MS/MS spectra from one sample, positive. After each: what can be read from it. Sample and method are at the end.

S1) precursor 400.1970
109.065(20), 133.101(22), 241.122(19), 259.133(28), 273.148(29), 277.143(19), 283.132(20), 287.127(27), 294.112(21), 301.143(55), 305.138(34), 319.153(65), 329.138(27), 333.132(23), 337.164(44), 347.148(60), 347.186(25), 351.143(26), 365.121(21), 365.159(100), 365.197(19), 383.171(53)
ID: Likely formula C19H26O8 ([M+NH4]+, ion C19H30NO8+). Confidence 0.96. RT = 5.9 min.
Peaks: 383.171 = C19H27O8+ loss of NH3; 365.159 = C19H25O7+ loss of H2O + NH3; 351.143 = C18H23O7+ loss of CH7NO; 347.148 = C19H23O6+ loss of 2 H2O + NH3; 337.164 = C18H25O6+ loss of CH5NO2; 333.132 = C18H21O6+ loss of CH9NO2; 329.138 = C19H21O5+ loss of H9NO3; 319.153 = C18H23O5+ loss of CH7NO3; 305.138 = C17H21O5+ loss of C2H9NO3; 301.143 = C18H21O4+ loss of CH9NO4; 287.127 = C17H19O4+ loss of C2H11NO4; 283.132 = C18H19O3+ loss of CH11NO5; 277.143 = C16H21O4+ loss of C3H9NO4; 273.148 = C17H21O3+ loss of C2H9NO5; 259.133 = C16H19O3+ loss of C3H11NO5; 241.122 = C16H17O2+ loss of C3H13NO6; 133.101 = C10H13+; 109.065 = C7H9O+

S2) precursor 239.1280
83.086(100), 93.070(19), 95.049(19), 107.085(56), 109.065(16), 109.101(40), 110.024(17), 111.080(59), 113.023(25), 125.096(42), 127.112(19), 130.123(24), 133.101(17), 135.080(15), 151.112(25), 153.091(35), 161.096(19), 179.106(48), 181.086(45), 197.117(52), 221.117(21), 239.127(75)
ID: The ion is C13H19O4+. Confidence 0.99. RT = 6.0 min.
Peaks: 239.127 = C13H19O4+ (precursor); 221.117 = C13H17O3+ loss of H2O; 197.117 = C11H17O3+ loss of C2H2O; 181.086 = C10H13O3+ loss of C3H6O; 179.106 = C11H15O2+ loss of C2H4O2; 161.096 = C11H13O+ loss of C2H6O3; 153.091 = C9H13O2+ loss of C4H6O2; 151.112 = C10H15O+ loss of C3H4O3; 135.080 = C9H11O+ loss of C4H8O3; 133.101 = C10H13+ loss of C3H6O4; 127.112 = C8H15O+ loss of C5H4O3; 125.096 = C8H13O+ loss of C5H6O3; 113.023 = C5H5O3+ loss of C8H14O; 111.080 = C7H11O+ loss of C6H8O3; 109.101 = C8H13+ loss of C5H6O4; 109.065 = C7H9O+ loss of C6H10O3; 107.085 = C8H11+ loss of C5H8O4; 95.049 = C6H7O+ loss of C7H12O3; 93.070 = C7H9+ loss of C6H10O4; 83.086 = C6H11+ loss of C7H8O4

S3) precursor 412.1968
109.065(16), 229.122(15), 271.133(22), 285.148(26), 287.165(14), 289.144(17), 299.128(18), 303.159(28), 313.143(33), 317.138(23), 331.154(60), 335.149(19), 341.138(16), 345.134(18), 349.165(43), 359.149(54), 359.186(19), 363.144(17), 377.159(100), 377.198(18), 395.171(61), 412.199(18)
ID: Likely formula C20H26O8 ([M+NH4]+, ion C20H30NO8+). Confidence 0.98. RT = 6.0 min.
Peaks: 412.199 = C20H30NO8+ (precursor); 395.171 = C20H27O8+ loss of NH3; 377.159 = C20H25O7+ loss of H2O + NH3; 363.144 = C19H23O7+ loss of CH7NO; 359.149 = C20H23O6+ loss of 2 H2O + NH3; 349.165 = C19H25O6+ loss of CH5NO2; 345.134 = C19H21O6+ loss of CH9NO2; 341.138 = C20H21O5+ loss of H9NO3; 335.149 = C18H23O6+ loss of C2H7NO2; 331.154 = C19H23O5+ loss of CH7NO3; 317.138 = C18H21O5+ loss of C2H9NO3; 313.143 = C19H21O4+ loss of CH9NO4; 303.159 = C18H23O4+ loss of C2H7NO4; 299.128 = C18H19O4+ loss of C2H11NO4; 289.144 = C17H21O4+ loss of C3H9NO4; 287.165 = C18H23O3+ loss of C2H7NO5; 285.148 = C18H21O3+ loss of C2H9NO5; 271.133 = C17H19O3+ loss of C3H11NO5; 229.122 = C15H17O2+ loss of C5H13NO6; 109.065 = C7H9O+

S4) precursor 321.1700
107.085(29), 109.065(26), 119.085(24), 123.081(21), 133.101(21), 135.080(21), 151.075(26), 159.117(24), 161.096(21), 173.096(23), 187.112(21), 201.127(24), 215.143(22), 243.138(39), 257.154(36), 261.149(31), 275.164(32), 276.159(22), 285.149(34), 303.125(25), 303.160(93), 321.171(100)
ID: Likely formula C18H24O5 ([M+H]+, ion C18H25O5+). Confidence 0.71. RT = 6.0 min.
Peaks: 321.171 = C18H25O5+ (precursor); 303.160 = C18H23O4+ loss of H2O; 285.149 = C18H21O3+ loss of 2 H2O; 275.164 = C17H23O3+ loss of CH2O2; 261.149 = C16H21O3+ loss of C2H4O2; 257.154 = C17H21O2+ loss of CH2O2 + H2O; 243.138 = C16H19O2+ loss of C2H6O3; 215.143 = C15H19O+ loss of C3H6O4; 201.127 = C14H17O+ loss of C4H8O4; 187.112 = C13H15O+ loss of C5H10O4; 173.096 = C12H13O+ loss of C6H12O4; 161.096 = C11H13O+ loss of C7H12O4; 159.117 = C12H15+ loss of C6H10O5; 151.075 = C9H11O2+ loss of C9H14O3; 135.080 = C9H11O+ loss of C9H14O4; 133.101 = C10H13+ loss of C8H12O5; 123.081 = C8H11O+ loss of C10H14O4; 119.085 = C9H11+; 109.065 = C7H9O+; 107.085 = C8H11+

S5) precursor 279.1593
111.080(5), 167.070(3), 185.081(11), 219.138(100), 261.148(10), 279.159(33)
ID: The ion is C16H23O4+. Confidence 0.99. RT = 6.0 min.
Peaks: 279.159 = C16H23O4+ (precursor); 261.148 = C16H21O3+ loss of H2O; 219.138 = C14H19O2+ loss of C2H4O2; 185.081 = C9H13O4+ loss of C7H10; 111.080 = C7H11O+ loss of C9H12O3

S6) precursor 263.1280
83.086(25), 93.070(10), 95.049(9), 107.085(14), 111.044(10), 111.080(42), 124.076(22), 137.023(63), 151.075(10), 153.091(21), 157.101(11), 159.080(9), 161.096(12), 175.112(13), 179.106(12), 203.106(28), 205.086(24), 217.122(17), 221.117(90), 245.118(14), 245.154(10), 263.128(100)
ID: The ion is C15H19O4+. Confidence 1.00. RT = 6.0 min.
Peaks: 263.128 = C15H19O4+ (precursor); 221.117 = C13H17O3+ loss of C2H2O; 217.122 = C14H17O2+ loss of CH2O2; 205.086 = C12H13O3+ loss of C3H6O; 203.106 = C13H15O2+ loss of C2H4O2; 179.106 = C11H15O2+ loss of C4H4O2; 175.112 = C12H15O+ loss of C3H4O3; 161.096 = C11H13O+ loss of C4H6O3; 159.080 = C11H11O+ loss of C4H8O3; 157.101 = C12H13+ loss of C3H6O4; 153.091 = C9H13O2+ loss of C6H6O2; 151.075 = C9H11O2+ loss of C6H8O2; 137.023 = C7H5O3+ loss of C8H14O; 111.080 = C7H11O+ loss of C8H8O3; 111.044 = C6H7O2+ loss of C9H12O2; 107.085 = C8H11+ loss of C7H8O4; 95.049 = C6H7O+ loss of C9H12O3; 93.070 = C7H9+ loss of C8H10O4; 83.086 = C6H11+ loss of C9H8O4

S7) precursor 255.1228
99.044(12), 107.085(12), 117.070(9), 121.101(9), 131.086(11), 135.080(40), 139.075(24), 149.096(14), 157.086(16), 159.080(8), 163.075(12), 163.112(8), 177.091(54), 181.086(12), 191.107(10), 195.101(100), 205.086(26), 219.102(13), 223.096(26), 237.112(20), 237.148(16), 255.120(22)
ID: Likely formula C13H18O5 ([M+H]+, ion C13H19O5+). Confidence 0.95. RT = 6.0 min.
Peaks: 255.120 = C13H19O5+ (precursor); 237.112 = C13H17O4+ loss of H2O; 223.096 = C12H15O4+ loss of CH4O; 219.102 = C13H15O3+ loss of 2 H2O; 205.086 = C12H13O3+ loss of CH6O2; 195.101 = C11H15O3+ loss of C2H4O2; 191.107 = C12H15O2+ loss of CH2O2 + H2O; 181.086 = C10H13O3+ loss of C3H6O2; 177.091 = C11H13O2+ loss of C2H6O3; 163.112 = C11H15O+ loss of C2H4O4; 163.075 = C10H11O2+ loss of C3H8O3; 159.080 = C11H11O+ loss of C2H8O4; 157.086 = C8H13O3+ loss of C5H6O2; 149.096 = C10H13O+ loss of C3H6O4; 139.075 = C8H11O2+ loss of C5H8O3; 135.080 = C9H11O+ loss of C4H8O4; 131.086 = C10H11+ loss of C3H8O5; 121.101 = C9H13+ loss of C4H6O5; 117.070 = C9H9+ loss of C4H10O5; 107.085 = C8H11+ loss of C5H8O5; 99.044 = C5H7O2+ loss of C8H12O3

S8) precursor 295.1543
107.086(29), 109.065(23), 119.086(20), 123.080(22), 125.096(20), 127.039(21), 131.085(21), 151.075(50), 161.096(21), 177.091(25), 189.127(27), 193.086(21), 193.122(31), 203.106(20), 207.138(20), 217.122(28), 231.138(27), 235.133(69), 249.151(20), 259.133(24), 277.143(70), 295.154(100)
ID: The ion is C16H23O5+. Confidence 1.00. RT = 6.0 min.
Peaks: 295.154 = C16H23O5+ (precursor); 277.143 = C16H21O4+ loss of H2O; 259.133 = C16H19O3+ loss of 2 H2O; 235.133 = C14H19O3+ loss of C2H4O2; 231.138 = C15H19O2+ loss of CH2O2 + H2O; 217.122 = C14H17O2+ loss of C2H6O3; 207.138 = C13H19O2+ loss of C3H4O3; 203.106 = C13H15O2+ loss of C3H8O3; 193.122 = C12H17O2+ loss of C4H6O3; 193.086 = C11H13O3+ loss of C5H10O2; 189.127 = C13H17O+ loss of C3H6O4; 177.091 = C11H13O2+ loss of C5H10O3; 161.096 = C11H13O+ loss of C5H10O4; 151.075 = C9H11O2+ loss of C7H12O3; 131.085 = C10H11+ loss of C6H12O5; 127.039 = C6H7O3+ loss of C10H16O2; 125.096 = C8H13O+ loss of C8H10O4; 123.080 = C8H11O+ loss of C8H12O4; 119.086 = C9H11+ loss of C7H12O5; 109.065 = C7H9O+ loss of C9H14O4; 107.086 = C8H11+ loss of C8H12O5

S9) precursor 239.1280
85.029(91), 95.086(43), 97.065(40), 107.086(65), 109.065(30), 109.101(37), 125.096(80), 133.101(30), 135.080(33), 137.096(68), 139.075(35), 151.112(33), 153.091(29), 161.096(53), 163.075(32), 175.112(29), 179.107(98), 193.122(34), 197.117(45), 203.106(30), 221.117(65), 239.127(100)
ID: The ion is C13H19O4+. Confidence 1.00. RT = 6.1 min.
Peaks: 239.127 = C13H19O4+ (precursor); 221.117 = C13H17O3+ loss of H2O; 203.106 = C13H15O2+ loss of 2 H2O; 197.117 = C11H17O3+ loss of C2H2O; 193.122 = C12H17O2+ loss of CH2O2; 179.107 = C11H15O2+ loss of C2H4O2; 175.112 = C12H15O+ loss of CH2O2 + H2O; 163.075 = C10H11O2+ loss of C3H8O2; 161.096 = C11H13O+ loss of C2H6O3; 153.091 = C9H13O2+ loss of C4H6O2; 151.112 = C10H15O+ loss of C3H4O3; 139.075 = C8H11O2+ loss of C5H8O2; 137.096 = C9H13O+ loss of C4H6O3; 135.080 = C9H11O+ loss of C4H8O3; 133.101 = C10H13+ loss of C3H6O4; 125.096 = C8H13O+ loss of C5H6O3; 109.101 = C8H13+ loss of C5H6O4; 109.065 = C7H9O+ loss of C6H10O3; 107.086 = C8H11+ loss of C5H8O4; 97.065 = C6H9O+ loss of C7H10O3; 95.086 = C7H11+ loss of C6H8O4; 85.029 = C4H5O2+ loss of C9H14O2

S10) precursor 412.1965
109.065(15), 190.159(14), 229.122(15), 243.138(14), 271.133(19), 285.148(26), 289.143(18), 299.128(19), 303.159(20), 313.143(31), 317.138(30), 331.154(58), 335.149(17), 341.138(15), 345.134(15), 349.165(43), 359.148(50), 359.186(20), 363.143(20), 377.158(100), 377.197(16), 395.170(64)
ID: Likely formula C20H26O8 ([M+NH4]+, ion C20H30NO8+). Confidence 0.97. RT = 6.1 min.
Peaks: 395.170 = C20H27O8+ loss of NH3; 377.158 = C20H25O7+ loss of H2O + NH3; 363.143 = C19H23O7+ loss of CH7NO; 359.148 = C20H23O6+ loss of 2 H2O + NH3; 349.165 = C19H25O6+ loss of CH5NO2; 345.134 = C19H21O6+ loss of CH9NO2; 341.138 = C20H21O5+ loss of H9NO3; 335.149 = C18H23O6+ loss of C2H7NO2; 331.154 = C19H23O5+ loss of CH7NO3; 317.138 = C18H21O5+ loss of C2H9NO3; 313.143 = C19H21O4+ loss of CH9NO4; 303.159 = C18H23O4+ loss of C2H7NO4; 299.128 = C18H19O4+ loss of C2H11NO4; 289.143 = C17H21O4+ loss of C3H9NO4; 285.148 = C18H21O3+ loss of C2H9NO5; 271.133 = C17H19O3+ loss of C3H11NO5; 243.138 = C16H19O2+ loss of C4H11NO6; 229.122 = C15H17O2+ loss of C5H13NO6; 190.159 = C13H20N+; 109.065 = C7H9O+

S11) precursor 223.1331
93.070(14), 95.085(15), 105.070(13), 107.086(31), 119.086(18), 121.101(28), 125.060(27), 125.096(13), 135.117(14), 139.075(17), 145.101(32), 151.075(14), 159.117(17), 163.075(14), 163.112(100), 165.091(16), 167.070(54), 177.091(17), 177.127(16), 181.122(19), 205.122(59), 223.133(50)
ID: The ion is C13H19O3+. Confidence 1.00. RT = 6.1 min.
Peaks: 223.133 = C13H19O3+ (precursor); 205.122 = C13H17O2+ loss of H2O; 181.122 = C11H17O2+ loss of C2H2O; 177.127 = C12H17O+ loss of CH2O2; 177.091 = C11H13O2+ loss of C2H6O; 167.070 = C9H11O3+ loss of C4H8; 165.091 = C10H13O2+ loss of C3H6O; 163.112 = C11H15O+ loss of C2H4O2; 163.075 = C10H11O2+ loss of C3H8O; 159.117 = C12H15+ loss of CH2O2 + H2O; 151.075 = C9H11O2+ loss of C4H8O; 145.101 = C11H13+ loss of C2H6O3; 139.075 = C8H11O2+ loss of C5H8O; 135.117 = C10H15+ loss of C3H4O3; 125.096 = C8H13O+ loss of C5H6O2; 125.060 = C7H9O2+ loss of C6H10O; 121.101 = C9H13+ loss of C4H6O3; 119.086 = C9H11+ loss of C4H8O3; 107.086 = C8H11+ loss of C5H8O3; 105.070 = C8H9+ loss of C5H10O3; 95.085 = C7H11+ loss of C6H8O3; 93.070 = C7H9+ loss of C6H10O3

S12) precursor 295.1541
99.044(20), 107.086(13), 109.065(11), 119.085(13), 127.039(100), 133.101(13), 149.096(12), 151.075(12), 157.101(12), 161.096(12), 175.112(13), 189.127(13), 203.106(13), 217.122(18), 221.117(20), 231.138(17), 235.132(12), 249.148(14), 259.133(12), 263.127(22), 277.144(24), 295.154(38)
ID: Likely formula C16H22O5 ([M+H]+, ion C16H23O5+). Confidence 0.90. RT = 6.1 min.
Peaks: 295.154 = C16H23O5+ (precursor); 277.144 = C16H21O4+ loss of H2O; 263.127 = C15H19O4+ loss of CH4O; 259.133 = C16H19O3+ loss of 2 H2O; 249.148 = C15H21O3+ loss of CH2O2; 235.132 = C14H19O3+ loss of C2H4O2; 231.138 = C15H19O2+ loss of CH2O2 + H2O; 221.117 = C13H17O3+ loss of C3H6O2; 217.122 = C14H17O2+ loss of C2H6O3; 203.106 = C13H15O2+ loss of C3H8O3; 189.127 = C13H17O+ loss of C3H6O4; 175.112 = C12H15O+ loss of C4H8O4; 161.096 = C11H13O+ loss of C5H10O4; 157.101 = C12H13+ loss of C4H10O5; 151.075 = C9H11O2+ loss of C7H12O3; 149.096 = C10H13O+ loss of C6H10O4; 133.101 = C10H13+ loss of C6H10O5; 127.039 = C6H7O3+ loss of C10H16O2; 119.085 = C9H11+ loss of C7H12O5; 109.065 = C7H9O+ loss of C9H14O4; 107.086 = C8H11+ loss of C8H12O5; 99.044 = C5H7O2+ loss of C11H16O3

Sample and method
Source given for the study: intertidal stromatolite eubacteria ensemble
MS platform: Q Exactive
Study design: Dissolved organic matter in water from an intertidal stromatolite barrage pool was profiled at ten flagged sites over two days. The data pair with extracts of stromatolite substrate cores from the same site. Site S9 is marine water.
Site: S9
Material: pool water (dissolved organic matter)
Method: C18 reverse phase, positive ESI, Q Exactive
Setting: marine water
Extract: methanol (100%)
Title: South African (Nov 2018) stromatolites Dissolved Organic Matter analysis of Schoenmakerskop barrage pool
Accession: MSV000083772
